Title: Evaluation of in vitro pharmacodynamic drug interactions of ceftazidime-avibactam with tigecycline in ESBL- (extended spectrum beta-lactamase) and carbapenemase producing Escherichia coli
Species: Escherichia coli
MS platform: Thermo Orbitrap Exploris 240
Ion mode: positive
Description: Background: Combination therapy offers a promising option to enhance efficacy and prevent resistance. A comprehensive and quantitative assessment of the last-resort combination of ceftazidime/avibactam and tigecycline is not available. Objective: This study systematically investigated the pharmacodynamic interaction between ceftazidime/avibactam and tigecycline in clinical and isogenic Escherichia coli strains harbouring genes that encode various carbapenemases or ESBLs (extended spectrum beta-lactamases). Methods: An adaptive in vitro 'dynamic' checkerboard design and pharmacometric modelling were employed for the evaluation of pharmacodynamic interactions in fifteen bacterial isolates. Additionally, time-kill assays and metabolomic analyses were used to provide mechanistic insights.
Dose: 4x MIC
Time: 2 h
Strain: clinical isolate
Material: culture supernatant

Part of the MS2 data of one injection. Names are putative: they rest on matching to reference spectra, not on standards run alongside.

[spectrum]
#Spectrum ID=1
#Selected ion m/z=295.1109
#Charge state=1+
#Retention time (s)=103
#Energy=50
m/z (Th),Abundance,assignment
59.0441,4,
84.0445,19,C4H6NO+
91.0541,51,C7H7+
95.0600,6,C5H7N2+
103.0543,12,C8H7+
120.0807,100,C8H10N+
130.0657,14,C9H8N+
131.0487,5,C9H7O+
136.0756,13,C8H10NO+
136.0879,8,
147.0914,6,C9H11N2+
175.0871,12,C10H11N2O+
186.0916,6,C12H12NO+
203.1181,13,C12H15N2O+ loss of C2H4O2S
231.1130,94,C13H15N2O2+ loss of CH4OS
-> Likely formula C14H18N2O3S ([M+H]+, ion C14H19N2O3S+). (p = 0.95)

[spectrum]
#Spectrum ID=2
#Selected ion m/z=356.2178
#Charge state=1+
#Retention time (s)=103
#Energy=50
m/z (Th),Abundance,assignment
65.9020,7,
69.0698,12,C5H9+
70.0652,31,C4H8N+
84.0445,19,C4H6NO+
84.0808,8,C5H10N+
86.0964,100,C5H12N+
87.0999,23,
96.0448,10,C5H6NO+
120.0805,10,C8H10N+
-> Likely formula C17H29N3O5 ([M+H]+, ion C17H30N3O5+). (p = 0.72)

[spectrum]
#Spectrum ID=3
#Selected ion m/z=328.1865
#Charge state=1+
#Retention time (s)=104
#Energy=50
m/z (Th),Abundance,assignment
70.0651,100,C4H8N+
72.0807,10,C4H10N+
86.0964,7,C5H12N+
169.1335,15,C9H17N2O+
183.1491,7,C10H19N2O+
-> Likely formula C15H25N3O5 ([M+H]+, ion C15H26N3O5+). (p = 0.97).
Candidates for C15H25N3O5 [M+H]+, with the chance of each: 12% CC(C)C(NC(=O)C1CCCN1)C(=O)N1CC(O)CC1C(=O)O (in silico); 88% something else

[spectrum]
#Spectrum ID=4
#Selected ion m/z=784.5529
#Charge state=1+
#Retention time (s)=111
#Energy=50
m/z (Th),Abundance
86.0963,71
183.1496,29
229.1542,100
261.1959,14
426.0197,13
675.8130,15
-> Unknown.

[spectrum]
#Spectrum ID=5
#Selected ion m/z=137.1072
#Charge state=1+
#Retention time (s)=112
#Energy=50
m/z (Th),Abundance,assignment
42.0337,2,
55.0542,3,C4H7+ loss of C4H6N2
69.0698,2,C5H9+ loss of C3H4N2
80.0494,1,C5H6N+ loss of C3H7N
81.0571,1,
96.0806,2,C6H10N+ loss of C2H3N
97.0762,1,C5H9N2+ loss of C3H4
122.0835,4,C7H10N2+•
137.1072,100,precursor
-> [M+H]+ of C8H12N2. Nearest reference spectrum 2,3,5,6-Tetramethylpyrazine, c1(C)nc(C)c(C)nc1C; the fit is partial, so an isomer is as likely.

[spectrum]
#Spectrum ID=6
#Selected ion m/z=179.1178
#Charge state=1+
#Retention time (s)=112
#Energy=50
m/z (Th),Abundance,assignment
109.0759,5,C6H9N2+ loss of C4H6O
123.0916,8,C7H11N2+ loss of C3H4O
151.0866,8,C8H11N2O+ loss of C2H4
151.1221,4,C9H15N2+ loss of CO
163.0871,3,C9H11N2O+ loss of CH4
164.0941,11,C9H12N2O+•
179.1178,100,precursor
-> Composition C10H15N2O+; not identified further. (p = 1.00)

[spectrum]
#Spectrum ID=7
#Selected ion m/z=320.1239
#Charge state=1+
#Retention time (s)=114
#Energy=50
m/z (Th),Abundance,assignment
56.0495,7,C3H6N+
74.0597,5,C3H8NO+
85.0396,8,C3H5N2O+
86.0965,5,C5H12N+
97.0398,3,
128.0496,17,C9H6N+
132.0446,18,C8H6NO+
145.0758,6,C9H9N2+
146.0600,100,C9H8NO+
156.0448,5,C10H6NO+
157.0761,5,C10H9N2+
158.0601,6,C10H8NO+
171.0562,3,
172.1166,5,
173.0711,9,C10H9N2O+
174.0553,5,C10H8NO2+
185.0713,6,C11H9N2O+
212.0829,5,
217.1380,3,
229.0989,3,
230.0924,4,
258.0865,11,C13H12N3O3+ loss of C2H6O2
-> Likely formula C15H17N3O5 ([M+H]+, ion C15H18N3O5+). (p = 0.95)

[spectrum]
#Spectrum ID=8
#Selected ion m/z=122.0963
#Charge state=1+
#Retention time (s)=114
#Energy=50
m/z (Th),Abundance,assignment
56.0494,47,C3H6N+ loss of C5H6
57.0334,27,
79.0543,5,C6H7+ loss of C2H5N
104.0706,43,
105.0698,100,C8H9+ loss of NH3
-> Composition C8H12N+; not identified further. (p = 0.99).
Candidates for C8H11N [M+H]+, with the chance of each: 26% Phenethylamine, NCCc1ccccc1; 74% something else

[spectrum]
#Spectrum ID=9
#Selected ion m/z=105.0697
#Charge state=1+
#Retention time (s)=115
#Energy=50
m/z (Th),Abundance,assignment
42.0338,1,
77.0385,10,C6H5+ loss of C2H4
79.0542,23,C6H7+ loss of C2H2
95.0491,6,
103.0542,17,
105.0698,100,precursor
-> Composition C8H9+; not identified further. (p = 1.00)

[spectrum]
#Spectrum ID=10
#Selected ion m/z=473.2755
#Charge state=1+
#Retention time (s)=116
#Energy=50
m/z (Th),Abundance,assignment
70.0651,100,C4H8N+
86.0963,10,C5H12N+
98.0603,3,
120.0808,14,C8H10N+
217.1336,7,C13H17N2O+
229.1546,14,C11H21N2O3+
-> Composition C25H37N4O5+; not identified further. (p = 0.94)

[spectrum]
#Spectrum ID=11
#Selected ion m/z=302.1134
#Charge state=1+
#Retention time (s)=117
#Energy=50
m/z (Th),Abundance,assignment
56.0493,10,C3H6N+
69.0335,5,C4H5O+
74.0598,10,C3H8NO+
84.0445,6,C4H6NO+
85.0398,9,C3H5N2O+
86.0963,11,
97.0397,10,C4H5N2O+
118.0652,4,C8H8N+
128.0492,23,C9H6N+
130.0652,8,C9H8N+
132.0442,39,C8H6NO+
133.0521,4,
134.0602,7,C8H8NO+
145.0757,16,C9H9N2+
146.0600,100,C9H8NO+
155.0601,4,C10H7N2+
156.0445,13,C10H6NO+
158.0592,10,C10H8NO+
171.0561,6,C10H7N2O+
173.0708,22,C10H9N2O+
174.0555,8,C10H8NO2+
185.0707,18,C11H9N2O+
211.0876,7,
212.0819,10,C12H10N3O+ loss of C3H6O3
213.0660,6,C12H9N2O2+ loss of C3H7NO2
229.0976,4,C13H13N2O2+ loss of C2H3NO2
230.0930,7,C12H12N3O2+ loss of C3H4O2
258.0871,20,C13H12N3O3+ loss of C2H4O
-> Likely formula C15H15N3O4 ([M+H]+, ion C15H16N3O4+). (p = 0.87)

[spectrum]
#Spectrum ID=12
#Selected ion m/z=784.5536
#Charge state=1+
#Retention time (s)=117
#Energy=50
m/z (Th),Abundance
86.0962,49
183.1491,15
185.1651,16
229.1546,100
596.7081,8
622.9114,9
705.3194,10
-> No confident match or formula.

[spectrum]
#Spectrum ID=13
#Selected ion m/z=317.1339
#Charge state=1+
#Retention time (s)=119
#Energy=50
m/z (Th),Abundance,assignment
55.0543,8,C4H7+
72.0807,100,C4H10N+
73.0838,23,
84.0442,18,C4H6NO+
86.0966,5,C5H12N+
102.0545,7,C4H8NO2+
130.0499,6,C5H8NO3+
142.0865,8,C7H12NO2+
148.0609,5,C5H10NO4+
171.1496,5,C9H19N2O+
172.1520,9,
-> Likely formula C13H20N2O7 ([M+H]+, ion C13H21N2O7+). (p = 0.99)

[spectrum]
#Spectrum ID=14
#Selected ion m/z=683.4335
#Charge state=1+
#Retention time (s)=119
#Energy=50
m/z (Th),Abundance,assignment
77.0480,4,
86.0964,100,C5H12N+
183.1489,71,C10H19N2O+
185.1670,5,
198.1180,5,
199.1811,15,C11H23N2O+
211.1442,23,C11H19N2O2+
245.1858,9,C12H25N2O3+
342.2380,10,C17H32N3O4+
623.6011,4,
-> Likely formula C33H58N6O9 ([M+H]+, ion C33H59N6O9+). (p = 0.97)

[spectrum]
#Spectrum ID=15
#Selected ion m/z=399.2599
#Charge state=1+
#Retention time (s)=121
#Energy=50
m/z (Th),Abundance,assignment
70.0650,100,C4H8N+
72.0808,16,C4H10N+
77.0367,4,
84.0805,4,C5H10N+
86.0965,10,C5H12N+
137.0597,17,C8H9O2+
157.8844,4,
229.1546,18,C11H21N2O3+
-> Likely formula C19H34N4O5 ([M+H]+, ion C19H35N4O5+). (p = 0.98).
Candidates for C19H34N4O5 [M+H]+, with the chance of each: 18% CCC(C)C(NC(=O)C1CCCN1C(=O)C(NC(=O)C(C)N)C(C)C)C(=O)O; 4% CC(C)CC(NC(=O)C1CCCN1C(=O)C(NC(=O)C(C)N)C(C)C)C(=O)O (in silico); 78% something else

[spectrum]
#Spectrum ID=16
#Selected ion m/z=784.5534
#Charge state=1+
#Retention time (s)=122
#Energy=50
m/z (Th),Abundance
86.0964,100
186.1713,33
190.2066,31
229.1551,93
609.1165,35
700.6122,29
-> Not annotated.

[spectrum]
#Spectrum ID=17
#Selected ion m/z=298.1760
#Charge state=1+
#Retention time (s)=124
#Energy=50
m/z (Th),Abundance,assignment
69.0702,7,C5H9+
70.0650,100,C4H8N+
72.0806,18,C4H10N+
84.0809,8,C5H10N+
86.0964,31,C5H12N+
98.0965,27,C6H12N+
121.0853,3,
167.1544,11,C10H19N2+
171.1496,5,C9H19N2O+
228.0853,3,
-> Likely formula C14H23N3O4 ([M+H]+, ion C14H24N3O4+). (p = 0.78)

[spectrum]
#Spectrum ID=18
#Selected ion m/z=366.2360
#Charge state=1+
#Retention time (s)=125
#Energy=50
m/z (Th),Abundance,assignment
70.0649,6,C4H8N+
86.0966,8,C5H12N+
100.9599,3,
108.0784,4,C5H11NNa+
137.0597,8,C8H9O2+
138.0633,6,C4H9N3NaO+
140.0681,19,C5H11NNaO2+
154.0843,18,C6H13NNaO2+
164.0682,12,C7H11NNaO2+
253.1517,31,C11H22N2NaO3+
267.1678,81,C12H24N2NaO3+ loss of C5H9NO
366.2356,100,precursor
-> Likely formula C17H33N3O4 ([M+Na]+, ion C17H33N3NaO4+). (p = 0.99)

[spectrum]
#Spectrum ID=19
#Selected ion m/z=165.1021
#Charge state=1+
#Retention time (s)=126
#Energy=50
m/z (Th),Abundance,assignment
54.0338,2,C3H4N+
70.0171,1,
76.9360,1,
95.0490,4,C6H7O+ loss of C3H6N2
109.0758,8,C6H9N2+ loss of C3H4O
119.0481,2,C8H7O+ loss of CH6N2
120.0808,2,C8H10N+ loss of CH3NO
123.0441,4,
132.0679,4,C8H8N2+•
137.0707,12,C7H9N2O+ loss of C2H4
137.1071,2,C8H13N2+ loss of CO
147.0914,4,C9H11N2+ loss of H2O
165.1021,100,precursor
-> Likely formula C9H12N2O ([M+H]+, ion C9H13N2O+). (p = 0.83)

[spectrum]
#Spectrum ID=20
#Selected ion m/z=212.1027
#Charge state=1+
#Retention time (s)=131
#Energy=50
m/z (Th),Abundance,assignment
58.0650,12,C3H8N+
70.0650,100,C4H8N+
71.0636,6,
71.0683,45,
72.0809,4,C4H10N+
86.0965,11,C5H12N+
87.0996,5,
99.0642,4,
119.8665,3,
125.0708,61,C6H9N2O+ loss of C3H5NO2
153.0654,10,C7H9N2O2+ loss of C2H5NO
184.1529,6,
195.0758,19,C9H11N2O3+ loss of NH3
210.1985,4,
-> Composition C9H14N3O3+; not identified further. Class: Carboxylic acids and derivatives. (p = 1.00).
Candidates for C9H13N3O3 [M+H]+, with the chance of each: 13% NC(=O)CC1NC(=O)C2CCCN2C1=O (in silico); 87% something else
